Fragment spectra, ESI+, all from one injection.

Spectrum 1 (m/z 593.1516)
137.060 (32) "C8H9O2+";
179.071 (28) "C10H11O3+";
181.050 (100) "C9H9O4+"
Annotation: Ion formula probably C27H29O15+. Confidence 0.84. Observed at 13.1 min.

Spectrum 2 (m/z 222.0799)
55.019 (8) "C3H3O+";
57.071 (35) "C4H9+";
58.996 (28) "C2H3S+";
73.029 (6) "C3H5O2+";
74.007 (3);
77.006 (5) "C2H5OS+";
83.074 (5);
84.082 (100) "C5H10N+";
86.991 (55) "C3H3OS+";
89.024 (8) "C3H5O3+";
93.070 (3);
95.086 (3);
100.076 (40) "C5H10NO+";
102.002 (7) "C3H4NOS+";
102.986 (15) "C3H3O2S+";
105.001 (28) "C3H5O2S+";
107.086 (4) "C8H11+";
109.102 (5) "C8H13+";
111.081 (3);
118.087 (11) "C5H12NO2+";
119.086 (5);
120.996 (22) "C3H5O3S+";
121.102 (5);
133.102 (3);
134.064 (47) "C5H12NOS+ (C3H4O3 lost)";
137.097 (5);
148.007 (26) "C4H6NO3S+ (C4H10O lost)";
161.133 (7);
162.136 (3);
165.091 (3);
175.148 (4);
176.075 (65) "C7H14NO2S+ (CH2O2 lost)";
189.059 (5);
193.160 (4);
203.144 (5);
222.080 (32) "precursor"
Annotation: Ion C8H16NO4S+, likely [M+H]+ of C8H15NO4S; structure open. Confidence 0.91. Observed at 12.9 min.

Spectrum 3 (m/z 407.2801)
81.071 (18) "C6H9+";
95.086 (22) "C7H11+";
105.070 (23) "C8H9+";
107.086 (22) "C8H11+";
109.102 (15) "C8H13+";
119.086 (18) "C9H11+";
121.102 (20) "C9H13+";
131.086 (15) "C10H11+";
133.102 (32) "C10H13+";
135.117 (19) "C10H15+";
145.102 (22) "C11H13+";
147.117 (24) "C11H15+";
157.102 (26) "C12H13+";
159.117 (46) "C12H15+";
161.133 (21) "C12H17+";
167.107 (42) "C10H15O2+";
169.086 (30) "C9H13O3+";
173.133 (27) "C13H17+";
175.149 (13) "C13H19+";
179.107 (85) "C11H15O2+";
185.133 (18) "C14H17+";
187.149 (15) "C14H19+";
199.149 (15) "C15H19+";
201.164 (34) "C15H21+";
211.149 (14) "C16H19+";
253.196 (22);
255.211 (29) "C19H27+";
271.206 (21) "C19H27O+";
283.243 (29) "C21H31+";
293.227 (21) "C22H29+";
311.237 (28) "C22H31O+ (C2H8O4 lost)";
329.248 (14) "C22H33O2+ (C2H6O3 lost)";
335.238 (34) "C24H31O+ (H8O4 lost)";
353.248 (100) "C24H33O2+ (3 H2O lost)";
371.259 (52) "C24H35O3+ (2 H2O lost)";
389.270 (23) "C24H37O4+ (H2O lost)"
Annotation: Ion C24H39O5+, likely [M+H]+ of C24H38O5; structure open. Likely class: Steroids and steroid derivatives. Confidence 0.98. Observed at 12.9 min.

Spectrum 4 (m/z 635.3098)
140.071 (20) "C7H10NO2+";
146.061 (8) "C9H8NO+";
148.076 (12) "C9H10NO+";
166.087 (15) "C9H12NO2+";
174.056 (9) "C10H8NO2+";
176.072 (6) "C10H10NO2+";
204.066 (7) "C11H10NO3+";
206.082 (3);
255.066 (4);
261.124 (7) "C14H17N2O3+";
273.161 (12) "C16H21N2O2+";
287.140 (5) "C16H19N2O3+";
297.124 (34) "C17H17N2O3+";
298.132 (8);
309.125 (4) "C18H17N2O3+";
310.132 (4);
313.120 (13) "C17H17N2O4+";
325.120 (7) "C18H17N2O4+";
331.131 (4);
337.120 (94) "C19H17N2O4+";
338.127 (45) "C16H20NO7+";
339.135 (100) "C19H19N2O4+";
340.141 (7);
353.248 (3);
369.146 (10) "C20H21N2O5+";
370.151 (4);
371.161 (19) "C20H23N2O5+";
438.205 (10) "C24H28N3O5+";
444.194 (10) "C26H26N3O4+";
450.204 (4) "C25H28N3O5+";
462.204 (70) "C26H28N3O5+";
462.320 (3);
463.210 (5);
478.199 (29) "C26H28N3O6+";
480.215 (12) "C26H30N3O6+";
603.284 (9) "C33H39N4O7+ (CH4O lost)"
Annotation: Ion C34H43N4O8+, likely [M+H]+ of C34H42N4O8; structure open. Likely class: Tetrapyrroles and derivatives. Confidence 0.96. Observed at 13.1 min.
Possible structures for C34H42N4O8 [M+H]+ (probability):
CCC1=C(C)C(Cc2[nH]c(C3c4[nH]c(CC5NC(=O)C(C)=C5CCO)c(C)c4C(=O)C3C(=O)OC)c(CCC(=O)O)c2C)NC1=O (in silico), p=0.21
something else, p=0.79

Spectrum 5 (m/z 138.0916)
55.055 (6) "C4H7+ (C4H5NO lost)";
65.040 (1);
67.055 (4) "C5H7+ (C3H5NO lost)";
69.034 (2) "C4H5O+ (C4H7N lost)";
69.071 (16) "C5H9+ (C3H3NO lost)";
79.055 (3) "C6H7+ (C2H5NO lost)";
81.071 (7) "C6H9+ (C2H3NO lost)";
82.074 (2);
83.050 (4) "C5H7O+ (C3H5N lost)";
83.086 (1);
84.960 (1);
91.055 (3) "C7H7+ (CH5NO lost)";
93.071 (14) "C7H9+ (CH3NO lost)";
94.066 (2) "C6H8N+ (C2H4O lost)";
94.074 (1);
95.050 (8) "C6H7O+ (C2H5N lost)";
95.074 (2);
95.086 (10) "C7H11+ (HNCO lost)";
96.090 (1);
97.066 (5) "C6H9O+ (C2H3N lost)";
97.102 (7);
105.045 (1);
110.061 (2) "C6H8NO+ (C2H4 lost)";
110.097 (2) "C7H12N+ (CO lost)";
110.105 (1);
111.045 (2);
111.081 (2) "C7H11O+ (HCN lost)";
111.118 (2);
120.045 (3);
121.029 (5);
121.040 (3);
121.065 (5) "C8H9O+ (NH3 lost)";
121.102 (7);
123.040 (1);
123.068 (7) "C7H9NO+•";
138.092 (100) "precursor"
Annotation: The ion is C8H12NO+. Confidence 0.98. Observed at 12.9 min.

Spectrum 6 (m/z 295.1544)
67.055 (14) "C5H7+";
69.071 (10) "C5H9+";
71.086 (14) "C5H11+";
79.055 (12) "C6H7+";
81.071 (20) "C6H9+";
83.086 (13) "C6H11+";
93.071 (20) "C7H9+";
95.086 (25) "C7H11+";
97.066 (27) "C6H9O+";
97.102 (19) "C7H13+";
99.081 (17) "C6H11O+";
107.086 (22) "C8H11+";
109.066 (12) "C7H9O+";
109.102 (16) "C8H13+";
119.086 (10) "C9H11+";
121.102 (17) "C9H13+";
123.081 (29) "C8H11O+";
125.097 (19) "C8H13O+";
126.023 (12);
133.102 (12) "C10H13+";
135.081 (11) "C9H11O+";
135.117 (15) "C10H15+";
137.096 (10) "C9H13O+";
147.117 (10) "C11H15+";
151.076 (19) "C9H11O2+";
151.112 (18) "C10H15O+";
163.076 (86) "C10H11O2+";
213.128 (22) "C15H17O+ (CH6O4 lost)";
217.123 (14) "C14H17O2+ (C2H6O3 lost)";
231.138 (38) "C15H19O2+ (CH2O2 + H2O lost)";
241.123 (24) "C16H17O2+ (3 H2O lost)";
250.112 (10);
259.134 (75) "C16H19O3+ (2 H2O lost)";
277.145 (100) "C16H21O4+ (H2O lost)";
277.215 (14);
295.155 (12) "precursor"
Annotation: The ion is C16H23O5+. Confidence 0.98. Observed at 12.9 min.

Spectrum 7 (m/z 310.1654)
69.071 (3);
70.066 (6) "C4H8N+";
81.071 (4);
86.097 (100) "C5H12N+";
93.071 (2);
95.086 (2);
107.086 (2);
121.102 (2);
123.081 (3);
132.102 (46) "C6H14NO2+";
137.060 (79) "C8H9O2+";
168.139 (4);
179.071 (10) "C10H11O3+";
264.160 (4) "C15H22NO3+ (CH2O2 lost)"
Annotation: The ion is C16H24NO5+. Likely class: Carboxylic acids and derivatives. Confidence 0.93. Observed at 12.9 min.

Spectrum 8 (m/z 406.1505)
149.060 (20) "C9H9O2+";
150.068 (4);
153.055 (4) "C8H9O3+";
161.060 (19) "C10H9O2+";
177.019 (2);
177.055 (2);
195.066 (35) "C10H11O4+";
203.071 (29) "C12H11O3+";
209.045 (2);
221.081 (4) "C12H13O4+";
285.113 (5) "C17H17O4+";
311.092 (13) "C18H15O5+ (C2H9NO3 lost)";
327.124 (3);
371.113 (100) "C20H19O7+ (H2O + NH3 lost)";
372.117 (5)
Annotation: Ion C20H24NO8+, likely [M+NH4]+ of C20H20O8; structure open. Confidence 0.99. Observed at 13.0 min.

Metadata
Source: Mus musculus
Mass spectrometer: Q-Exactive
Study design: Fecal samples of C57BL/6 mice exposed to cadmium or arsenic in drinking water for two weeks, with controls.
Sample: medium: drinking water; method: nanoLC Q-Exactive positive DDA; time: 2 weeks exposure; material: feces; strain: C57BL/6
Dataset: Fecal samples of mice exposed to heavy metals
